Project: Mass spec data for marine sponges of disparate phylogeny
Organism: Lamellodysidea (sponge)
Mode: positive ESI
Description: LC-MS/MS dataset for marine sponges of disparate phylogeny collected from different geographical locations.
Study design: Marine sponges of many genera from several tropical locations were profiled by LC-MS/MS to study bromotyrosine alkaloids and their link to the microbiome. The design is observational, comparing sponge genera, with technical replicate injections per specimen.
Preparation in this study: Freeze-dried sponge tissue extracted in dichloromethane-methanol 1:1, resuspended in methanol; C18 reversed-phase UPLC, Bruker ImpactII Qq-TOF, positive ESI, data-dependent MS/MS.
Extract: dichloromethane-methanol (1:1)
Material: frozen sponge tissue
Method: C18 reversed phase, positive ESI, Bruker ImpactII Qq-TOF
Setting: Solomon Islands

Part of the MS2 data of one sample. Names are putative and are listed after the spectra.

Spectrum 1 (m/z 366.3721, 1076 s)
strong (>30%): 366.3723 [C24H48NO+ precursor]
medium (5-30%): 350.3488 349.3457 [C24H45O+ (NH3 lost)] 331.3348 [C24H43+ (H2O + NH3 lost)] 111.1168 [C8H15+] 97.1011 [C7H13+] 83.0856 [C6H11+]
weak (<5%): 95.0856 [C7H11+] 81.0706 [C6H9+]
Spectrum 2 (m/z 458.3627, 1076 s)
strong (>30%): 458.3620 [C29H48NO3+ precursor]
medium (5-30%): 394.3088 [C27H40NO+ (C2H8O2 lost)] 366.3155 [C26H40N+ (C3H8O3 lost)]
weak (<5%): 426.3360 [C28H44NO2+ (CH4O lost)] 398.3403 [C27H44NO+ (C2H4O2 lost)] 95.0853 [C7H11+]
Spectrum 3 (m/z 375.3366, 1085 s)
strong (>30%): 375.3356 [C24H43N2O+ precursor] 109.0758 [C6H9N2+] 107.0600 [C6H7N2+]
medium (5-30%): 125.0704 [C6H9N2O+]
weak (<5%): 373.3192 110.0787
Spectrum 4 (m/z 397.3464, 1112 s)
strong (>30%): 397.3473 [C28H45O+ precursor] 109.0650 [C7H9O+]
medium (5-30%): 125.1323 [C9H17+] 97.0653 [C6H9O+] 69.0708 [C5H9+]
Spectrum 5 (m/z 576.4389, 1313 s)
strong (>30%): 576.4382 [C31H63NO6P+ precursor] 404.4246 [C28H54N+]
medium (5-30%): 422.4353 [C28H56NO+] 405.4286 230.1897 155.0101 [C3H8O5P+] 98.9843 [H4O4P+]
weak (<5%): 560.4421 558.4279 [C31H61NO5P+ (H2O lost)] 536.4186 535.4118 [C29H60O6P+ (C2H3N lost)] 533.3963 502.4023 423.4386 406.4325 216.1749 198.0517 [C5H13NO5P+] 173.0205 [C3H10O6P+] 142.0266 [C2H9NO4P+] 123.1160 109.1017 [C8H13+] 97.1012 95.0862 [C7H11+] 84.0811 83.0859 [C6H11+] 81.0702 69.0710

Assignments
1 (366.3721): The ion is C24H48NO+. Class: Fatty Acyls.
2 (458.3627): Ion C29H48NO3+, likely [M+H]+ of C29H47NO3; structure open. Class: Steroids and steroid derivatives.
Possible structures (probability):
- CC(=O)OC1CCC2(C)C(=CC(=O)NC3C2CCC2(C)C(C(C)CCCC(C)C)CCC32)C1 as [M+H]+: 0.33
- CC(=O)OC1CCC2(C)C3CCC4(C)C(CCC4C(C)CCCC(C)C)C3=CC(=NO)C2C1 as [M+H]+: 0.16
- CC(=O)OC1CCC2(C)C3CCC4(C)C(C(C)CCCC(C)C)CCC4C3CC(=NO)C2(O)C1 as [M+H-H2O]+: 0.12
- CCCC(=O)N(C)CC(C)C1CCC2C3=CCC4CC(OC(C)=O)CCC4(C)C3CCC21C as [M+H]+: 0.06
- something else: 0.33
3 (375.3366): The ion is C24H43N2O+.
Possible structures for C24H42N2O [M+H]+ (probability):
- N-(pyridin-3-ylmethyl)octadecanamide, CCCCCCCCCCCCCCCCCC(=O)NCc1cccnc1: 0.11
- something else: 0.89
4 (397.3464): Ion C28H45O+, likely [M+H]+ of C28H44O; structure open. Class: Steroids and steroid derivatives.
Possible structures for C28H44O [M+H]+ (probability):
- CC(C)C(C)C=CC(C)C1CCC2C3CCC4=CC(=O)CCC4(C)C3CCC12C: 0.42
- CCC(C=CCC1CCC2C3CCC4=CC(=O)CCC4(C)C3CCC12C)C(C)C: 0.07
- something else: 0.51
5 (576.4389): Formula only (level 4): C31H62NO6P, [M+H]+.
